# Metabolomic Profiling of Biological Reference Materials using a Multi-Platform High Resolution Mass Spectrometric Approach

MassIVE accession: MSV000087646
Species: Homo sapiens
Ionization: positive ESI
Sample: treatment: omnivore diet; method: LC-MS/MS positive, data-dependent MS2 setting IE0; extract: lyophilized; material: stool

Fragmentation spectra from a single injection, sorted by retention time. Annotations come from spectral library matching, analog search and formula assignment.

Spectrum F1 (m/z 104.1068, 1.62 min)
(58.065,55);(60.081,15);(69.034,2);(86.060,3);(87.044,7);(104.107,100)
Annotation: Composition C5H14NO+; not identified further. Likely class: Organonitrogen compounds.
Peak assignments: 58.065 = C3H8N+ (loss of C2H6O); 60.081 = C3H10N+ (loss of C2H4O); 104.107 = precursor

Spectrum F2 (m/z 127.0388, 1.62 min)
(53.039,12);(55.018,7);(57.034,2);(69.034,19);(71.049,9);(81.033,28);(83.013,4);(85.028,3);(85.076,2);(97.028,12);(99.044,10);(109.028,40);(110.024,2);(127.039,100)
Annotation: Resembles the [M+H-H2O]+ spectrum of Monomethyl glutaric acid (COC(=O)CCCC(=O)O, m/z 129.0546); the precursor differs by -H2. That gives C6H7O3+. Treat the relationship as a lead only.
Peak assignments: 53.039 = C4H5+ (loss of C2H2O3); 55.018 = C3H3O+ (loss of C3H4O2); 57.034 = C3H5O+ (loss of C3H2O2); 69.034 = C4H5O+ (loss of C2H2O2); 71.049 = C4H7O+ (loss of C2O2); 81.033 = C5H5O+ (loss of CH2O2); 83.013 = C4H3O2+ (loss of C2H4O); 85.028 = C4H5O2+ (loss of C2H2O); 97.028 = C5H5O2+ (loss of CH2O); 99.044 = C5H7O2+ (loss of CO); 109.028 = C6H5O2+ (loss of H2O); 127.039 = precursor

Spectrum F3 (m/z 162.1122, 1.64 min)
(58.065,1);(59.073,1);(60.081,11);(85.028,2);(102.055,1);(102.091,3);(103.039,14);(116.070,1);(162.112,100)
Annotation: Composition C7H16NO3+; not identified further.
Peak assignments: 58.065 = C3H8N+ (loss of C4H8O3); 60.081 = C3H10N+ (loss of C4H6O3); 85.028 = C4H5O2+ (loss of C3H11NO); 102.055 = C4H8NO2+ (loss of C3H8O); 102.091 = C5H12NO+ (loss of C2H4O2); 103.039 = C4H7O3+ (loss of C3H9N); 162.112 = precursor

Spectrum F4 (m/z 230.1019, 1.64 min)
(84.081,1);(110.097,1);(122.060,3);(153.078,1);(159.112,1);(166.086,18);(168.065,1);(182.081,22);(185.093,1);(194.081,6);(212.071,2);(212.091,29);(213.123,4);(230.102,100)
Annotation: Ion C10H16NO5+, likely [M+H]+ of C10H15NO5; structure open.
Peak assignments: 84.081 = C5H10N+ (loss of C5H6O5); 122.060 = C7H8NO+ (loss of C3H8O4); 166.086 = C9H12NO2+ (loss of CH2O2 + H2O); 168.065 = C8H10NO3+ (loss of C2H6O2); 182.081 = C9H12NO3+ (loss of CH4O2); 194.081 = C10H12NO3+ (loss of 2 H2O); 212.091 = C10H14NO4+ (loss of H2O); 230.102 = precursor
Chance of each structure for C10H15NO5 [M+H]+: CC1OC(=O)C2(CO)N(C)C(=O)C(C)C12O: 0.10; Cc1ncc(CO)c(C(O)C(O)CO)c1O: 0.09; something else: 0.81

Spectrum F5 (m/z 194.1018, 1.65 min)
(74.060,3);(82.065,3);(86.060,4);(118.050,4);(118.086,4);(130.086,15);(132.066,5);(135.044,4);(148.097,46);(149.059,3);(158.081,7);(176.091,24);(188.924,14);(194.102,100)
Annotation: Ion C7H16NO5+, likely [M+H]+ of C7H15NO5; structure open. Likely class: Carboxylic acids and derivatives.
Peak assignments: 74.060 = C3H8NO+ (loss of C4H8O4); 82.065 = C5H8N+ (loss of C2H8O5); 86.060 = C4H8NO+ (loss of C3H8O4); 118.050 = C4H8NO3+ (loss of C3H8O2); 118.086 = C5H12NO2+ (loss of C2H4O3); 130.086 = C6H12NO2+ (loss of CH2O2 + H2O); 132.066 = C5H10NO3+ (loss of C2H6O2); 148.097 = C6H14NO3+ (loss of CH2O2); 158.081 = C7H12NO3+ (loss of 2 H2O); 176.091 = C7H14NO4+ (loss of H2O); 194.102 = precursor

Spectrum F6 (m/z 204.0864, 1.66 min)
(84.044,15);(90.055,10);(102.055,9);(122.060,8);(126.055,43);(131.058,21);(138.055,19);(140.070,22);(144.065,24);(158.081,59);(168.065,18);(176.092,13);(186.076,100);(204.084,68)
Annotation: No confident match or formula.

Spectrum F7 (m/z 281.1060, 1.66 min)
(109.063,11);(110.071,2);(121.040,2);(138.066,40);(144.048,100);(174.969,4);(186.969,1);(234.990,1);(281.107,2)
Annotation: Level 4: C12H16N4O2S | [M+H]+.
Peak assignments: 109.063 = C5H7N3+•; 138.066 = C6H8N3O+ (loss of C6H9NOS); 144.048 = C6H10NOS+ (loss of C6H7N3O); 281.107 = precursor

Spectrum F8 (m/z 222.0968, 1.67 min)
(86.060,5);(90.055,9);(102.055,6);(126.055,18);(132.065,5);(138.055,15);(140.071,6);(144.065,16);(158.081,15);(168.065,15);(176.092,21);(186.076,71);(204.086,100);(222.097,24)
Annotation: Ion C8H16NO6+, likely [M+H]+ of C8H15NO6; structure open.
Peak assignments: 86.060 = C4H8NO+ (loss of C4H8O5); 90.055 = C3H8NO2+ (loss of C5H8O4); 102.055 = C4H8NO2+ (loss of C4H8O4); 126.055 = C6H8NO2+ (loss of C2H8O4); 132.065 = C5H10NO3+ (loss of C3H6O3); 138.055 = C7H8NO2+ (loss of CH8O4); 140.071 = C7H10NO2+ (loss of CH6O4); 144.065 = C6H10NO3+ (loss of C2H6O3); 158.081 = C7H12NO3+ (loss of CH2O2 + H2O); 168.065 = C8H10NO3+ (loss of 3 H2O); 176.092 = C7H14NO4+ (loss of CH2O2); 186.076 = C8H12NO4+ (loss of 2 H2O); 204.086 = C8H14NO5+ (loss of H2O); 222.097 = precursor

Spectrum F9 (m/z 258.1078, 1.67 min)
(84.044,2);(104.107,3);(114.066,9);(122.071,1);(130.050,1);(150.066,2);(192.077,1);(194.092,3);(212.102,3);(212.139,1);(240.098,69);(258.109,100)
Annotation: Best ion formula, uncertain: C10H16N3O5+.
Peak assignments: 114.066 = C4H8N3O+ (loss of C6H8O4); 194.092 = C9H12N3O2+ (loss of CH2O2 + H2O); 212.102 = C9H14N3O3+ (loss of CH2O2); 240.098 = C10H14N3O4+ (loss of H2O); 258.109 = precursor

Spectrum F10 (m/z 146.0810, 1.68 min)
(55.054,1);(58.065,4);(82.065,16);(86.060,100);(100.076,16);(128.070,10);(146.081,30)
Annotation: Ion C6H12NO3+, likely [M+H]+ of C6H11NO3; structure open.
Peak assignments: 58.065 = C3H8N+ (loss of C3H4O3); 82.065 = C5H8N+ (loss of CH2O2 + H2O); 86.060 = C4H8NO+ (loss of C2H4O2); 100.076 = C5H10NO+ (loss of CH2O2); 128.070 = C6H10NO2+ (loss of H2O); 146.081 = precursor
Chance of each structure for C6H11NO3 [M+H]+: 4-acetamidobutanoate, CC(=O)NCCCC(=O)O: 0.36; something else: 0.64

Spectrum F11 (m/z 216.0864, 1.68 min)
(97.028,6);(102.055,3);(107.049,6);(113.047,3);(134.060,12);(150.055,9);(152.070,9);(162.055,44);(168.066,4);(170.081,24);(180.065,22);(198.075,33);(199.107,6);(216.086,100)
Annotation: Composition C9H14NO5+; not identified further.
Peak assignments: 97.028 = C5H5O2+ (loss of C4H9NO3); 102.055 = C4H8NO2+ (loss of C5H6O3); 107.049 = C7H7O+ (loss of C2H7NO4); 134.060 = C8H8NO+ (loss of CH6O4); 150.055 = C8H8NO2+ (loss of CH6O3); 152.070 = C8H10NO2+ (loss of CH2O2 + H2O); 162.055 = C9H8NO2+ (loss of 3 H2O); 168.066 = C8H10NO3+ (loss of CH4O2); 170.081 = C8H12NO3+ (loss of CH2O2); 180.065 = C9H10NO3+ (loss of 2 H2O); 198.075 = C9H12NO4+ (loss of H2O); 216.086 = precursor

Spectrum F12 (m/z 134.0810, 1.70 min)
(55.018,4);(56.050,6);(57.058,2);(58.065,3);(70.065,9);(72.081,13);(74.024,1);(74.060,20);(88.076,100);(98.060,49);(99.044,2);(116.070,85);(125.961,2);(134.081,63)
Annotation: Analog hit: a known compound | CCCNC(C(=O)O)C(C)O | [M+H]+ | delta -28.0313 | -C2H4. So [M+H]+ of C5H11NO3.
Peak assignments: 56.050 = C3H6N+ (loss of C2H6O3); 70.065 = C4H8N+ (loss of CH2O2 + H2O); 72.081 = C4H10N+ (loss of CH2O3); 74.024 = C2H4NO2+ (loss of C3H8O); 74.060 = C3H8NO+ (loss of C2H4O2); 88.076 = C4H10NO+ (loss of CH2O2); 98.060 = C5H8NO+ (loss of 2 H2O); 116.070 = C5H10NO2+ (loss of H2O); 134.081 = precursor

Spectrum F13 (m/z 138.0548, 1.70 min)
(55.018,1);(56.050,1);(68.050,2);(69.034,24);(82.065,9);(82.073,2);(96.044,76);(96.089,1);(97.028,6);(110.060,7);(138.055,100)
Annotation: Composition C7H8NO2+; not identified further. May be an in-source fragment.
Peak assignments: 69.034 = C4H5O+ (loss of C3H3NO); 82.065 = C5H8N+ (loss of C2O2); 96.044 = C5H6NO+ (loss of C2H2O); 97.028 = C5H5O2+ (loss of C2H3N); 110.060 = C6H8NO+ (loss of CO); 138.055 = precursor

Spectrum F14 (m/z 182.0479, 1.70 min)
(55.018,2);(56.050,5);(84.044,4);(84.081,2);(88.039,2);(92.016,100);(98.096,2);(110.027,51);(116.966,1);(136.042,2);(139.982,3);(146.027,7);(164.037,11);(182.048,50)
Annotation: Ion C5H12NO4S+, likely [M+H]+ of C5H11NO4S; structure open.
Peak assignments: 56.050 = C3H6N+ (loss of C2H6O4S); 92.016 = C2H6NOS+ (loss of C3H6O3); 110.027 = C2H8NO2S+ (loss of C3H4O2); 146.027 = C5H8NO2S+ (loss of 2 H2O); 164.037 = C5H10NO3S+ (loss of H2O); 182.048 = precursor
Chance of each structure for C5H11NO4S [M+H]+: 3-(2-aminoethylsulfonyl)propanoic acid, NCCS(=O)(=O)CCC(=O)O: 0.39; something else: 0.61

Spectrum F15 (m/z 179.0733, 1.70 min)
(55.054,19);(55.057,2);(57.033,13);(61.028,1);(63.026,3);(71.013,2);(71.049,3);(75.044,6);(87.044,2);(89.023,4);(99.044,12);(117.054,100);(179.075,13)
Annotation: C7H14O3S, [M+H]+, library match (level 2). SMILES C[S+](C)CCC(O)CC(=O)[O-] Regioisomers cannot be ruled out by MS2.
Peak assignments: 55.054 = C4H7+ (loss of C3H8O3S); 57.033 = C3H5O+ (loss of C4H10O2S); 61.028 = C2H5O2+ (loss of C5H10OS); 63.026 = C2H7S+ (loss of C5H8O3); 71.013 = C3H3O2+ (loss of C4H12OS); 71.049 = C4H7O+ (loss of C3H8O2S); 75.044 = C3H7O2+ (loss of C4H8OS); 87.044 = C4H7O2+ (loss of C3H8OS); 89.023 = C3H5O3+ (loss of C4H10S); 99.044 = C5H7O2+ (loss of C2H8OS); 117.054 = C5H9O3+ (loss of C2H6S); 179.075 = precursor

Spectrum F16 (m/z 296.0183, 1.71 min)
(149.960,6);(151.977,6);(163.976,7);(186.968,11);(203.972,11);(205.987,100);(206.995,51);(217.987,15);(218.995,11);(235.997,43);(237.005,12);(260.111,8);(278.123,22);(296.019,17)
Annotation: No annotation.

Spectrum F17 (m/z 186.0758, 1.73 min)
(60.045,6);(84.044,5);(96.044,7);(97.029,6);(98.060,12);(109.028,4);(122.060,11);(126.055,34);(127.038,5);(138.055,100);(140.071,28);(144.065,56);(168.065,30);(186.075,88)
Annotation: Composition C8H12NO4+; not identified further. Likely class: Organooxygen compounds.
Peak assignments: 60.045 = C2H6NO+ (loss of C6H6O3); 84.044 = C4H6NO+ (loss of C4H6O3); 96.044 = C5H6NO+ (loss of C3H6O3); 97.029 = C5H5O2+ (loss of C3H7NO2); 98.060 = C5H8NO+ (loss of C3H4O3); 122.060 = C7H8NO+ (loss of CH2O2 + H2O); 126.055 = C6H8NO2+ (loss of C2H4O2); 127.038 = C6H7O3+ (loss of C2H5NO); 138.055 = C7H8NO2+ (loss of CH4O2); 140.071 = C7H10NO2+ (loss of CH2O2); 144.065 = C6H10NO3+ (loss of C2H2O); 168.065 = C8H10NO3+ (loss of H2O); 186.075 = precursor

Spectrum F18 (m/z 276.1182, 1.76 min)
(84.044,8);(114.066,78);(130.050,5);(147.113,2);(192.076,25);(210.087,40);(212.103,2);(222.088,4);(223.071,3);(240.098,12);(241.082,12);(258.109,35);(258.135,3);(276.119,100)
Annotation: Composition C10H18N3O6+; not identified further.
Peak assignments: 84.044 = C4H6NO+ (loss of C6H12N2O5); 114.066 = C4H8N3O+ (loss of C6H10O5); 130.050 = C5H8NO3+ (loss of C5H10N2O3); 192.076 = C9H10N3O2+ (loss of CH8O4); 210.087 = C9H12N3O3+ (loss of CH6O3); 222.088 = C10H12N3O3+ (loss of 3 H2O); 223.071 = C10H11N2O4+ (loss of 2 H2O + NH3); 240.098 = C10H14N3O4+ (loss of 2 H2O); 241.082 = C10H13N2O5+ (loss of H2O + NH3); 258.109 = C10H16N3O5+ (loss of H2O); 276.119 = precursor

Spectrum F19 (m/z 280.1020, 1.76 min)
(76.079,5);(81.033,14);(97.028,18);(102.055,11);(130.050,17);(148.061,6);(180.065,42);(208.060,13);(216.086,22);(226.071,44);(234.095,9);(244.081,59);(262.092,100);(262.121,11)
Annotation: Ion C10H18NO8+, likely [M+H]+ of C10H17NO8; structure open. Likely class: Carboxylic acids and derivatives.
Peak assignments: 81.033 = C5H5O+ (loss of C5H13NO7); 97.028 = C5H5O2+ (loss of C5H13NO6); 102.055 = C4H8NO2+ (loss of C6H10O6); 130.050 = C5H8NO3+ (loss of C5H10O5); 148.061 = C5H10NO4+ (loss of C5H8O4); 180.065 = C9H10NO3+ (loss of CH8O5); 208.060 = C10H10NO4+ (loss of H8O4); 216.086 = C9H14NO5+ (loss of CH2O2 + H2O); 226.071 = C10H12NO5+ (loss of 3 H2O); 244.081 = C10H14NO6+ (loss of 2 H2O); 262.092 = C10H16NO7+ (loss of H2O)
Chance of each structure for C10H17NO8 [M+H]+: O=C(O)CCC(NCC1(O)OCC(O)C1O)C(=O)O (in silico): 0.07; O=C(O)CCC(NCC(=O)C(O)C(O)CO)C(=O)O (in silico): 0.04; NC(CCC(=O)O)C(=O)OCC1OC(O)C(O)C1O: 0.04; something else: 0.85

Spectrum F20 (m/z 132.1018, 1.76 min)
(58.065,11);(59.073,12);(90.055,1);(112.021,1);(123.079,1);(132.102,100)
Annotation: Ion C6H14NO2+, likely [M+H]+ of C6H13NO2; structure open.
Peak assignments: 58.065 = C3H8N+ (loss of C3H6O2); 90.055 = C3H8NO2+ (loss of C3H6); 132.102 = precursor
Chance of each structure for C6H13NO2 [M+H]+: Alanine betaine, CC(C(=O)[O-])[N+](C)(C)C: 0.28; something else: 0.72

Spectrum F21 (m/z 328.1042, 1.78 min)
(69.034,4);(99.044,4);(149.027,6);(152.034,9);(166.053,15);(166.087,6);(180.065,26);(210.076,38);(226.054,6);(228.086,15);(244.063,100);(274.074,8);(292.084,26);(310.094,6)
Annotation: Ion C11H22NO8S+, likely [M+H]+ of C11H21NO8S; structure open. Likely class: Carboxylic acids and derivatives.
Peak assignments: 99.044 = C5H7O2+; 149.027 = C5H9O3S+ (loss of C6H13NO5); 152.034 = C7H6NO3+ (loss of C4H16O5S); 166.053 = C5H12NO3S+ (loss of C6H10O5); 166.087 = C9H12NO2+ (loss of C2H10O6S); 180.065 = C9H10NO3+ (loss of C2H12O5S); 210.076 = C10H12NO4+ (loss of CH10O4S); 226.054 = C10H12NO3S+ (loss of CH10O5); 228.086 = C10H14NO5+ (loss of CH8O3S); 244.063 = C10H14NO4S+ (loss of CH8O4); 274.074 = C11H16NO5S+ (loss of 3 H2O); 292.084 = C11H18NO6S+ (loss of 2 H2O)
Chance of each structure for C11H21NO8S [M+H]+: CS(=O)CCC(NCC(=O)C(O)C(O)C(O)CO)C(=O)O (in silico): 0.13; something else: 0.87

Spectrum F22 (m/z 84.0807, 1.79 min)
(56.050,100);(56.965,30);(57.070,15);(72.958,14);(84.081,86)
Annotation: Composition C5H10N+; not identified further. May be an in-source fragment.
Peak assignments: 56.050 = C3H6N+ (loss of C2H4); 57.070 = C4H9+ (loss of HCN); 84.081 = precursor

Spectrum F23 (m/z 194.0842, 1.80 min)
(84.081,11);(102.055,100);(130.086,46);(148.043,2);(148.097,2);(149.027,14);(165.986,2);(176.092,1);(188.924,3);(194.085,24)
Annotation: Ion C7H16NO3S+, likely [M+H]+ of C7H15NO3S; structure open.
Peak assignments: 84.081 = C5H10N+ (loss of C2H6O3S); 102.055 = C4H8NO2+ (loss of C3H8OS); 130.086 = C6H12NO2+ (loss of CH4OS); 149.027 = C5H9O3S+ (loss of C2H7N); 194.085 = precursor
Chance of each structure for C7H15NO3S [M+H]+: CCNC(CCS(C)=O)C(=O)O (in silico): 0.19; something else: 0.81

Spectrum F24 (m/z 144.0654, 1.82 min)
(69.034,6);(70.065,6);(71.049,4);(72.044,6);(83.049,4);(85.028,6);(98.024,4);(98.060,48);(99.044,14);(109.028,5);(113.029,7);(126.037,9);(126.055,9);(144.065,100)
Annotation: Composition C6H10NO3+; not identified further. May be an in-source fragment.
Peak assignments: 69.034 = C4H5O+ (loss of C2H5NO2); 70.065 = C4H8N+ (loss of C2H2O3); 71.049 = C4H7O+ (loss of C2H3NO2); 72.044 = C3H6NO+ (loss of C3H4O2); 83.049 = C5H7O+ (loss of CH3NO2); 85.028 = C4H5O2+ (loss of C2H5NO); 98.024 = C4H4NO2+ (loss of C2H6O); 98.060 = C5H8NO+ (loss of CH2O2); 99.044 = C5H7O2+ (loss of CH3NO); 109.028 = C6H5O2+ (loss of H2O + NH3); 126.055 = C6H8NO2+ (loss of H2O); 144.065 = precursor

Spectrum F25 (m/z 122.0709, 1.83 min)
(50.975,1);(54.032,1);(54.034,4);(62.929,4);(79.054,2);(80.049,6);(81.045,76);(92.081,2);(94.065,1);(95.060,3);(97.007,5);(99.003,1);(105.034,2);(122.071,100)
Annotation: Composition C6H8N3+; not identified further.
Peak assignments: 54.034 = C3H4N+ (loss of C3H4N2); 80.049 = C5H6N+ (loss of CH2N2); 81.045 = C4H5N2+ (loss of C2H3N); 122.071 = precursor

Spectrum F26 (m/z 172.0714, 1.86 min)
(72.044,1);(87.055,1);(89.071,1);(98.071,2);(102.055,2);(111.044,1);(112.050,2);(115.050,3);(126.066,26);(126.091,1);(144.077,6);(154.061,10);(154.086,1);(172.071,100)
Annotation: Ion C6H10N3O3+, likely [M+H]+ of C6H9N3O3; structure open. Likely class: Carboxylic acids and derivatives.
Peak assignments: 72.044 = C3H6NO+ (loss of C3H4N2O2); 87.055 = C3H7N2O+ (loss of C3H3NO2); 89.071 = C3H9N2O+ (loss of C3HNO2); 98.071 = C4H8N3+ (loss of C2H2O3); 102.055 = C4H8NO2+ (loss of C2H2N2O); 112.050 = C4H6N3O+ (loss of C2H4O2); 115.050 = C4H7N2O2+ (loss of C2H3NO); 126.066 = C5H8N3O+ (loss of CH2O2); 144.077 = C5H10N3O2+ (loss of CO); 154.061 = C6H8N3O2+ (loss of H2O); 172.071 = precursor
Chance of each structure for C6H9N3O3 [M+H]+: CN1CC(=O)N(CC(=O)O)C1=N (in silico): 0.08; 2-[(1-methyl-4-oxoimidazolidin-2-ylidene)amino]acetic acid, CN1CC(=O)NC1=NCC(=O)O (in silico): 0.04; something else: 0.88

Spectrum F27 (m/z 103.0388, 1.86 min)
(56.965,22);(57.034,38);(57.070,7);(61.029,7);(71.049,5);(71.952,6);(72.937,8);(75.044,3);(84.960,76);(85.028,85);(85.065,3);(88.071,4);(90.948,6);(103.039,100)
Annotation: Ion C4H7O3+, likely [M+H]+ of C4H6O3; structure open.
Peak assignments: 57.034 = C3H5O+ (loss of CH2O2); 61.029 = C2H5O2+ (loss of C2H2O); 85.028 = C4H5O2+ (loss of H2O); 103.039 = precursor
Chance of each structure for C4H6O3 [M+H]+: Acetoacetic acid, CC(=O)CC(=O)O: 0.09; O=C1CC(O)CO1: 0.06; 3,4-dihydroxybut-3-en-2-one, CC(=O)C(O)=CO: 0.05; something else: 0.80

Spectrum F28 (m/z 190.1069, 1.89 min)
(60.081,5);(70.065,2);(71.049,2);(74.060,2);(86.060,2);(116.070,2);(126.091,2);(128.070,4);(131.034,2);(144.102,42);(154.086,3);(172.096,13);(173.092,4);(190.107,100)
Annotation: Composition C8H16NO4+; not identified further.
Peak assignments: 60.081 = C3H10N+ (loss of C5H6O4); 70.065 = C4H8N+ (loss of C4H8O4); 74.060 = C3H8NO+ (loss of C5H8O3); 86.060 = C4H8NO+ (loss of C4H8O3); 116.070 = C5H10NO2+ (loss of C3H6O2); 126.091 = C7H12NO+ (loss of CH2O2 + H2O); 128.070 = C6H10NO2+ (loss of C2H6O2); 131.034 = C5H7O4+ (loss of C3H9N); 144.102 = C7H14NO2+ (loss of CH2O2); 154.086 = C8H12NO2+ (loss of 2 H2O); 172.096 = C8H14NO3+ (loss of H2O); 190.107 = precursor

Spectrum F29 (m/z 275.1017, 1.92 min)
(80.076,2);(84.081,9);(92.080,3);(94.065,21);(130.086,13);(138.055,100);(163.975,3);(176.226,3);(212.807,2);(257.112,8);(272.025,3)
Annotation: Composition C14H15N2O4+; not identified further.
Peak assignments: 84.081 = C5H10N+ (loss of C9H5NO4); 94.065 = C6H8N+ (loss of C8H7NO4); 138.055 = C7H8NO2+ (loss of C7H7NO2)

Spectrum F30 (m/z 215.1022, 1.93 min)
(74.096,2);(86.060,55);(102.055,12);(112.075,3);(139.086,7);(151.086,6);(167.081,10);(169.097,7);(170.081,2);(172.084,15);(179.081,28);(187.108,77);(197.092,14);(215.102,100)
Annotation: Ion C9H15N2O4+, likely [M+H]+ of C9H14N2O4; structure open. Likely class: Carboxylic acids and derivatives.
Peak assignments: 86.060 = C4H8NO+ (loss of C5H7NO3); 102.055 = C4H8NO2+ (loss of C5H7NO2); 139.086 = C7H11N2O+ (loss of C2H4O3); 151.086 = C8H11N2O+ (loss of CH2O2 + H2O); 167.081 = C8H11N2O2+ (loss of CH4O2); 169.097 = C8H13N2O2+ (loss of CH2O2); 179.081 = C9H11N2O2+ (loss of 2 H2O); 187.108 = C8H15N2O3+ (loss of CO); 197.092 = C9H13N2O3+ (loss of H2O); 215.102 = precursor

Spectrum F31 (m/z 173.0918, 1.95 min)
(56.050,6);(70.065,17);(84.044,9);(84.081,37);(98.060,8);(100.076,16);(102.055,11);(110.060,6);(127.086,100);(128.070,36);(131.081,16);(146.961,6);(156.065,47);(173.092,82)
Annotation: Composition C7H13N2O3+; not identified further.
Peak assignments: 56.050 = C3H6N+ (loss of C4H7NO3); 70.065 = C4H8N+ (loss of C3H5NO3); 84.044 = C4H6NO+ (loss of C3H7NO2); 84.081 = C5H10N+ (loss of C2H3NO3); 98.060 = C5H8NO+ (loss of C2H5NO2); 100.076 = C5H10NO+ (loss of C2H3NO2); 102.055 = C4H8NO2+ (loss of C3H5NO); 110.060 = C6H8NO+ (loss of CH5NO2); 127.086 = C6H11N2O+ (loss of CH2O2); 128.070 = C6H10NO2+ (loss of CH3NO); 131.081 = C5H11N2O2+ (loss of C2H2O); 156.065 = C7H10NO3+ (loss of NH3); 173.092 = precursor

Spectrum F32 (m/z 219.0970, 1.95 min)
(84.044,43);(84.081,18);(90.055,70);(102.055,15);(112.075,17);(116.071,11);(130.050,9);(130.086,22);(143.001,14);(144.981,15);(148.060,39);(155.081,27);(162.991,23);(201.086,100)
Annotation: Ion C8H15N2O5+, likely [M+H]+ of C8H14N2O5; structure open. Likely class: Carboxylic acids and derivatives.
Peak assignments: 84.044 = C4H6NO+ (loss of C4H9NO4); 84.081 = C5H10N+ (loss of C3H5NO5); 90.055 = C3H8NO2+ (loss of C5H7NO3); 102.055 = C4H8NO2+ (loss of C4H7NO3); 112.075 = C6H10NO+ (loss of C2H5NO4); 116.071 = C5H10NO2+ (loss of C3H5NO3); 130.050 = C5H8NO3+ (loss of C3H7NO2); 130.086 = C6H12NO2+ (loss of C2H3NO3); 148.060 = C5H10NO4+ (loss of C3H5NO); 155.081 = C7H11N2O2+ (loss of CH2O2 + H2O); 201.086 = C8H13N2O4+ (loss of H2O)
Chance of each structure for C8H14N2O5 [M+H]+: Alanine glutamate, CC(N)C(=O)NC(CCC(=O)O)C(=O)O: 0.47; r-glutamyl alanine, CC(NC(=O)C(N)CCC(=O)O)C(=O)O: 0.04; something else: 0.49

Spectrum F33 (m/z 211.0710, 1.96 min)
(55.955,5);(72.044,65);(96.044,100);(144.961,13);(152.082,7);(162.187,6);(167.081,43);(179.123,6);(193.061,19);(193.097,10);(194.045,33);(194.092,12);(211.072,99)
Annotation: Composition C9H11N2O4+; not identified further.
Peak assignments: 72.044 = C3H6NO+ (loss of C6H5NO3); 96.044 = C5H6NO+ (loss of C4H5NO3); 167.081 = C8H11N2O2+ (loss of CO2); 193.061 = C9H9N2O3+ (loss of H2O); 194.045 = C9H8NO4+ (loss of NH3); 211.072 = precursor
